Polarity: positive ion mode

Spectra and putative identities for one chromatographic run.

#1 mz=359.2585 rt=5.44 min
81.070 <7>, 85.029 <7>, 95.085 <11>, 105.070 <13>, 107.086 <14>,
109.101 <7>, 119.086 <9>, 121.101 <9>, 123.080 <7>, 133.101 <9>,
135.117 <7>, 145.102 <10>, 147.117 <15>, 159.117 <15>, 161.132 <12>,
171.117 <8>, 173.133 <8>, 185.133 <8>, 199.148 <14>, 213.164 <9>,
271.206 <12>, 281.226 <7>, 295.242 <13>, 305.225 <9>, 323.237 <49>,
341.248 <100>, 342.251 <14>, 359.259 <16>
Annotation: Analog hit: Digitoxigenin | CC12CCC(O)CC1CCC1C2CCC2(C)C(C3=CC(=O)OC3)CCC12O | [M+H]+ | delta -15.9949 | -O. 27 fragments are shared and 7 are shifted. Formula C23H34O3, [M+H]+. Likely change: one oxygen fewer (a deoxy form). Treat the relationship as a lead only.
Peaks:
81.070: C6H9+
95.085: C7H11+
105.070: C8H9+
107.086: C8H11+
109.101: C8H13+
119.086: C9H11+
121.101: C9H13+
133.101: C10H13+
135.117: C10H15+
145.102: C11H13+
147.117: C11H15+
159.117: C12H15+
161.132: C12H17+
171.117: C13H15+
173.133: C13H17+
185.133: C14H17+
199.148: C15H19+
213.164: C16H21+
305.225: C23H29+
323.237: C23H31O+
341.248: C23H33O2+
359.259: C23H35O3+ precursor

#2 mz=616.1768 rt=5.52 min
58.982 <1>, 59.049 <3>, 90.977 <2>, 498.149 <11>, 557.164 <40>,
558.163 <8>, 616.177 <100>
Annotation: Level 4: C30H27FN7O5S+.
Peaks:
59.049: C3H7O+
558.163: C29H25FN5O4S+
616.177: C30H27FN7O5S+ precursor

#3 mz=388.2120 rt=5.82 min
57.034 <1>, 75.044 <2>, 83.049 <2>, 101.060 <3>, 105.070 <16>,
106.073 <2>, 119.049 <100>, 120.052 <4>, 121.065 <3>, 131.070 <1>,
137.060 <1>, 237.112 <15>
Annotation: Tentative composition C22H30NO5+.
Peaks:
105.070: C8H9+
119.049: C8H7O+
237.112: C13H17O4+

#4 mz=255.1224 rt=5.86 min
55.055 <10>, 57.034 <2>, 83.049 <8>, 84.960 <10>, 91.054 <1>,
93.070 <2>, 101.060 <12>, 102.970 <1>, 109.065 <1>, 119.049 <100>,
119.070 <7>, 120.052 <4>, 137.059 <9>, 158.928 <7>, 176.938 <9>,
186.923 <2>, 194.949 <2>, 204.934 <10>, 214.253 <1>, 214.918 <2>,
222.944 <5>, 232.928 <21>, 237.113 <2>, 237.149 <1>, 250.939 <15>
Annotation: Likely formula C13H18O5 ([M+H]+, ion C13H19O5+).
Peaks:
55.055: C4H7+
83.049: C5H7O+
101.060: C5H9O2+
119.049: C8H7O+
119.070: C5H11O3+
137.059: C8H9O2+
Candidates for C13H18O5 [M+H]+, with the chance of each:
[3-hydroxy-2,2-bis(hydroxymethyl)propyl] 4-methylbenzoate, Cc1ccc(C(=O)OCC(CO)(CO)CO)cc1, p=0.38
none of these, p=0.62

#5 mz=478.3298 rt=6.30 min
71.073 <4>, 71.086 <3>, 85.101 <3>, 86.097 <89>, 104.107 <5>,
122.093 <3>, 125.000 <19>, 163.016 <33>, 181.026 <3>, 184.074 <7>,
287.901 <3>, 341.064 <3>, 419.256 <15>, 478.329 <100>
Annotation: Composition C24H49NO6P+; not identified further.
Peaks:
86.097: C5H12N+
104.107: C5H14NO+
125.000: C2H6O4P+
163.016: C5H8O4P+
184.074: C5H15NO4P+
419.256: C21H40O6P+
478.329: C24H49NO6P+ precursor

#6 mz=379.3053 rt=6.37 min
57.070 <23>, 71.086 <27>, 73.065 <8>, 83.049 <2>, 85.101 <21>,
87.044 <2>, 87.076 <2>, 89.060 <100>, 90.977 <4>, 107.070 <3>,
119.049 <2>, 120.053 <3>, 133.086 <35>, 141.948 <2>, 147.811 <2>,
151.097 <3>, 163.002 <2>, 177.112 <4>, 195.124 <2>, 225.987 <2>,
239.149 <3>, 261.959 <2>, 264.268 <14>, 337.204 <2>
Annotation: Composition C20H43O6+; not identified further. Likely class: Organooxygen compounds.
Peaks:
57.070: C4H9+
71.086: C5H11+
73.065: C4H9O+
85.101: C6H13+
89.060: C4H9O2+
133.086: C6H13O3+

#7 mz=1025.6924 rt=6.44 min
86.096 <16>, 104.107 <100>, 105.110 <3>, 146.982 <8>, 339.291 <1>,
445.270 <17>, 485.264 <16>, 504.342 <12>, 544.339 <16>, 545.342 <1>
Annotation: Composition C52H103N2O13P2+; not identified further. This ion alone may not settle the call.
Peaks:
86.096: C5H12N+
104.107: C5H14NO+
445.270: C25H37N2O5+

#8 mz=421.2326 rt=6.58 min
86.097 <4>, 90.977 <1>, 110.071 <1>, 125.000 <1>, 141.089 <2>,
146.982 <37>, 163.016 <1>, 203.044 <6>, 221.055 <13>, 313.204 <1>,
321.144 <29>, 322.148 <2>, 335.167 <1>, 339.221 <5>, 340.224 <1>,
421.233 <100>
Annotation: Level 2: Tri(butoxyethyl)phosphate | C18H39O7P | [M+Na]+ | CCCCOCCOP(=O)(OCCOCCCC)OCCOCCCC Isomers are not excluded.
Peaks:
141.089: C6H14NaO2+
146.982: C2H5NaO4P+
203.044: C6H13NaO4P+
221.055: C6H15NaO5P+
321.144: C12H27NaO6P+
421.233: C18H39NaO7P+ precursor
